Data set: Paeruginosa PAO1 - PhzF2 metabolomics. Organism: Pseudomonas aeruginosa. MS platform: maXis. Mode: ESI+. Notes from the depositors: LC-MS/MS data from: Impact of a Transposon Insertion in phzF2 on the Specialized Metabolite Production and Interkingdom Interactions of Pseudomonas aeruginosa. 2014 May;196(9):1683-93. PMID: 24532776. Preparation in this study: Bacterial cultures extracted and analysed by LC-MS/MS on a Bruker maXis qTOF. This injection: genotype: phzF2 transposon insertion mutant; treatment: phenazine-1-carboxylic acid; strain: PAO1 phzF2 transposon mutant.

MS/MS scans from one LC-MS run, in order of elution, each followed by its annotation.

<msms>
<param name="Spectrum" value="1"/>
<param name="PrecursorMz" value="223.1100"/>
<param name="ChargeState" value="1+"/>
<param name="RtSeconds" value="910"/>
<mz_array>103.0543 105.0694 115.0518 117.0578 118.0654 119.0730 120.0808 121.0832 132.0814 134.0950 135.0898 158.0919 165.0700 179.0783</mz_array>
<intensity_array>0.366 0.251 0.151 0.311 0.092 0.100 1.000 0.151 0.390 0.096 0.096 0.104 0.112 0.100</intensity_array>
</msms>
C11H15N2O3+; most likely C11H14N2O3 as [M+H]+. No structure assigned. Confidence 0.90.
Annotated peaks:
- 103.0543 C8H7+
- 105.0694 C8H9+
- 115.0518 C4H7N2O2+
- 118.0654 C8H8N+
- 120.0808 C8H10N+
- 132.0814 C9H10N+
- 134.0950 C9H12N+
Possible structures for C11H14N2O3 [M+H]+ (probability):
- Glycyl-phenylalanine, NCC(=O)NC(Cc1ccccc1)C(=O)O: 0.11
- other: 0.89

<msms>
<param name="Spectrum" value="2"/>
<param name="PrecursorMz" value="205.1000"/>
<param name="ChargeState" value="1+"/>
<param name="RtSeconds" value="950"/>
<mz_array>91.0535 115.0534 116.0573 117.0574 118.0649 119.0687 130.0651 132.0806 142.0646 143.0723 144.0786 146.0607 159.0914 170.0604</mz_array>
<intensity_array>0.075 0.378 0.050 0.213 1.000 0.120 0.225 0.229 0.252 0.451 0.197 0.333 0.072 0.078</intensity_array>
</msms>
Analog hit: 1-Methyltryptophan | Cn1cc(CC(N)C(=O)O)c2ccccc21 | [M+H]+ | delta -14.0157 | -CH2. 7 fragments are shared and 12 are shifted. That gives C11H12N2O2 ([M+H]+). Likely change: one CH2 fewer (demethylated form or lower homolog). The link is tentative.
Annotated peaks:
- 91.0535 C7H7+
- 115.0534 C9H7+
- 118.0649 C8H8N+
- 130.0651 C9H8N+
- 132.0806 C9H10N+
- 142.0646 C10H8N+
- 146.0607 C9H8NO+
- 170.0604 C11H8NO+

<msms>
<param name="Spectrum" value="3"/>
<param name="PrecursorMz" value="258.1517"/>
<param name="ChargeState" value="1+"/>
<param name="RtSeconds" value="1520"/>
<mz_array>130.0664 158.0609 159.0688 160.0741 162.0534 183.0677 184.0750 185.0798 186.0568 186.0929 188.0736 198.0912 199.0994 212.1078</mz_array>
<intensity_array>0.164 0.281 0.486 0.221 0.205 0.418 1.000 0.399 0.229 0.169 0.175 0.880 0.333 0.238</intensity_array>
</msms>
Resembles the [M+H]+ spectrum of a known compound (CCCCCC=CCc1c(C)c(O)c2ccccc2[n+]1[O-], m/z 286.1802); the precursor differs by -C2H4. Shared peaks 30, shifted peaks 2. Ion C16H20NO2+, neutral C16H19NO2. The scaffold is a hypothesis.
Annotated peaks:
- 130.0664 C9H8N+
- 158.0609 C10H8NO+
- 184.0750 C12H10NO+
- 186.0568 C11H8NO2+
- 186.0929 C12H12NO+
- 198.0912 C13H12NO+
- 212.1078 C14H14NO+

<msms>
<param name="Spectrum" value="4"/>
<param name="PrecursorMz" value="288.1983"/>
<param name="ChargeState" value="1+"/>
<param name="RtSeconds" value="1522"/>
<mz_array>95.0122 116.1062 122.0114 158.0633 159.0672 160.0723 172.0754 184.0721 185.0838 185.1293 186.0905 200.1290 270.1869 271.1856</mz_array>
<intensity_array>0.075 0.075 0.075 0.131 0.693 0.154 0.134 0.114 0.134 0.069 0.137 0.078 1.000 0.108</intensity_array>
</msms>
The ion is C18H26NO2+. Class: Quinolines and derivatives. Confidence 1.00.
Annotated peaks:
- 95.0122 C5H3O2+
- 116.1062 C6H14NO+
- 172.0754 C11H10NO+
- 186.0905 C12H12NO+
- 270.1869 C18H24NO+

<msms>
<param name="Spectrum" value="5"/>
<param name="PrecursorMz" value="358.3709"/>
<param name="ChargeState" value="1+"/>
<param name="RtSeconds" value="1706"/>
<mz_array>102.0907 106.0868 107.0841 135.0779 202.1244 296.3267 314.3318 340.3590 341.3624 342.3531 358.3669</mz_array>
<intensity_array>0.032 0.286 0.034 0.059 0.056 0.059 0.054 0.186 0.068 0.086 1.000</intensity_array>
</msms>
The ion is C22H48NO2+. Confidence 0.98.
Annotated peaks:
- 102.0907 C5H12NO+
- 106.0868 C4H12NO2+
- 107.0841 C8H11+
- 340.3590 C22H46NO+
- 358.3669 precursor
Possible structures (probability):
- behenic-acid, CCCCCCCCCCCCCCCCCCCCCC(=O)O as [M+NH4]+: 0.30
- Stearyldiethanolamine, CCCCCCCCCCCCCCCCCCN(CCO)CCO as [M+H]+: 0.10
- other: 0.60
